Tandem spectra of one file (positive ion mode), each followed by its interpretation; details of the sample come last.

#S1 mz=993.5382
59.050 34 C3H7O+
67.055 76 C5H7+
79.054 55 C6H7+
81.070 86 C6H9+
87.044 50 C4H7O2+
89.060 100 C4H9O2+
91.054 60 C7H7+
93.070 82 C7H9+
95.085 63 C7H11+
105.070 55 C8H9+
107.086 49 C8H11+
109.101 34 C8H13+
117.070 43 C9H9+
119.086 48 C9H11+
121.101 48 C9H13+
131.085 60 C10H11+
133.086 47 C6H13O3+
133.101 42 C10H13+
135.117 35 C10H15+
145.101 49 C11H13+
159.117 35 C12H15+
173.133 29 C13H17+
Formula only (level 4): C52H80O18, [M+H]+. Retention time: 7.9 min.

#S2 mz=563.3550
55.055 4 C4H7+
59.050 100 C3H7O+
67.055 7 C5H7+
69.070 5 C5H9+
71.086 5 C5H11+
81.070 20 C6H9+
83.086 5 C6H11+
87.044 7 C4H7O2+
87.080 27 C5H11O+
89.060 27
95.085 25 C7H11+
109.101 8 C8H13+
117.091 7 C6H13O2+
131.071 5 C6H11O3+
133.086 15
145.123 14 C8H17O2+
309.277 25
443.313 30
444.317 6
447.348 5 C28H47O4+
503.336 26
563.355 92 precursor
Ion C30H52NaO8+, likely [M+Na]+ of C30H52O8; structure open. Retention time: 8.2 min.

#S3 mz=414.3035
56.050 22 C3H6N+
59.050 11 C3H7O+
67.055 8 C5H7+
69.070 8 C5H9+
81.070 13 C6H9+
83.086 9 C6H11+
84.081 4
89.060 43
93.070 4
95.085 15 C7H11+
97.101 6 C7H13+
104.053 64 C4H10NS+
109.101 12 C8H13+
121.102 5 C9H13+
123.116 4
133.032 44 C5H9O2S+
133.086 23
135.117 4
150.058 100 C5H12NO2S+
366.301 9 C22H40NO3+ (CH4S lost)
395.341 4
396.346 7
Ion C23H44NO3S+, likely [M+H]+ of C23H43NO3S; structure open. Likely class: Carboxylic acids and derivatives. Retention time: 7.8 min.

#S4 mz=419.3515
57.070 3
69.070 2
71.086 3
81.070 3
83.086 2
85.101 2
86.096 1
97.101 1
109.064 1
137.060 84 C8H9O2+
138.063 2
149.024 1
149.096 1
151.076 3
163.075 26 C10H11O2+
177.091 100 C11H13O2+
178.094 5
191.107 41 C12H15O2+
205.123 3
255.232 5 C16H31O2+
401.340 3
419.350 4 precursor
The ion is C27H47O3+. Retention time: 8.2 min.

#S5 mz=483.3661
52.920 3
59.050 5 C3H7O+
89.060 5
109.046 4
150.810 4
227.200 47 C14H27O2+
228.205 17
260.191 4
326.763 5
483.364 100 precursor
Ion C26H52NaO6+, likely [M+Na]+ of C26H52O6; structure open. Another ion of the same compound would help confirm this. Retention time: 8.6 min.

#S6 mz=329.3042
55.055 21 C4H7+
57.070 52 C4H9+
67.055 24 C5H7+
69.070 69 C5H9+
71.086 33 C5H11+
81.070 55 C6H9+
83.086 66 C6H11+
85.101 21 C6H13+
93.070 32 C7H9+
95.086 66 C7H11+
97.065 31 C6H9O+
97.101 66 C7H13+
107.085 36 C8H11+
109.101 43 C8H13+
111.117 32 C8H15+
121.101 67 C9H13+
135.117 77 C10H15+
149.132 48 C11H17+
163.148 28 C12H19+
247.242 100 C18H31+ (C2H10O3 lost)
265.252 79 C18H33O+ (C2H8O2 lost)
311.294 27 C20H39O2+ (H2O lost)
Level 3: related to MG 18:1, with -CO (-27.9949 Da). Ion C20H41O3+, neutral C20H40O3. Retention time: 8.0 min.

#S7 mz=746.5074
59.050 83 C3H7O+
67.055 40 C5H7+
69.070 21 C5H9+
79.054 22 C6H7+
81.070 69 C6H9+
87.044 30 C4H7O2+
89.060 74
93.070 33 C7H9+
95.086 74 C7H11+
107.086 29 C8H11+
109.101 44 C8H13+
119.085 19 C9H11+
121.101 44 C9H13+
123.117 25 C9H15+
133.086 33
133.101 27 C10H13+
135.117 47 C10H15+
149.133 35 C11H17+
161.133 21 C12H17+
175.148 25 C13H19+
184.073 100 C5H15NO4P+
369.351 55 C27H45+
The ion is best explained as C43H73NO7P+. Retention time: 8.2 min.

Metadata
Organism or sample type: Homo sapiens
Acquired on: Q Exactive
Study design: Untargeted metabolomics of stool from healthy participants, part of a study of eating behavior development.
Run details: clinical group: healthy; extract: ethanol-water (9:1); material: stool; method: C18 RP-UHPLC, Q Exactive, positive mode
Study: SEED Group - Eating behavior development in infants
Keywords: Metabolomics
Repository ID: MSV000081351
